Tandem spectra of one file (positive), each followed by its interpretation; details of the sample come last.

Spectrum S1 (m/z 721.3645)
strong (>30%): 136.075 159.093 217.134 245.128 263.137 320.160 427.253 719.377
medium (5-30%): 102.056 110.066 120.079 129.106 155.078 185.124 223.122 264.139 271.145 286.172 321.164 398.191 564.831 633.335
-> Unknown. It comes off at 5.7 min.

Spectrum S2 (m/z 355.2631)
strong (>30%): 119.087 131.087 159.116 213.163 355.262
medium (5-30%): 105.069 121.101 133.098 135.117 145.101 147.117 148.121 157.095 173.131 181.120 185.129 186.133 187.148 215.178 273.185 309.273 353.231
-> Ion formula C24H35O2+; adduct and structure open. Class: Steroids and steroid derivatives. May be an in-source fragment. (p = 1.00). It comes off at 6.2 min.
Peaks:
  355.262 C24H35O2+ (precursor)
  273.185 C18H25O2+ loss of C6H10
  215.178 C16H23+
  213.163 C16H21+
  187.148 C14H19+
  173.131 C13H17+
  159.116 C12H15+
  147.117 C11H15+
  145.101 C11H13+
  135.117 C10H15+
  121.101 C9H13+
  105.069 C8H9+

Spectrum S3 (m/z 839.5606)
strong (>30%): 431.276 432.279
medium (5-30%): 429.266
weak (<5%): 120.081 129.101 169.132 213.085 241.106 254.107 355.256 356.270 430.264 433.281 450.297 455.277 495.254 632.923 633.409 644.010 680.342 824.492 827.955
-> Ion formula C48H80NaO10+; adduct and structure open. Class: Steroids and steroid derivatives. (p = 1.00). It comes off at 6.2 min.
Peaks:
  429.266 C26H37O5+

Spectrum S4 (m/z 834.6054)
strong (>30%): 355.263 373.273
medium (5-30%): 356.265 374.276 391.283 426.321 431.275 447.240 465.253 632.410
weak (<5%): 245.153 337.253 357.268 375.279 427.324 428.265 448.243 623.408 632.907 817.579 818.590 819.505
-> Ion formula C48H84NO10+; adduct and structure open. Class: Steroids and steroid derivatives. (p = 0.97). It comes off at 6.9 min.
Peaks:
  431.275 C33H35+
  426.321 C24H44NO5+
  391.283 C24H39O4+
  373.273 C24H37O3+
  355.263 C24H35O2+

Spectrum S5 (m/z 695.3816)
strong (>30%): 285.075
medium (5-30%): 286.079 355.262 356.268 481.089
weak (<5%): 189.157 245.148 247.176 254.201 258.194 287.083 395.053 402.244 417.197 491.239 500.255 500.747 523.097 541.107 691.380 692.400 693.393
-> Formula C39H47FN8O3 ([M+H]+), rings plus double bonds: 20. No structure assigned. It comes off at 7.0 min.

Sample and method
Source: Mus musculus
Mass spectrometer: maXis
Preparation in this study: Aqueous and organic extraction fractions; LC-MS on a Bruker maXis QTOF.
Extract: aqueous
Study: Mouse dataset
Repository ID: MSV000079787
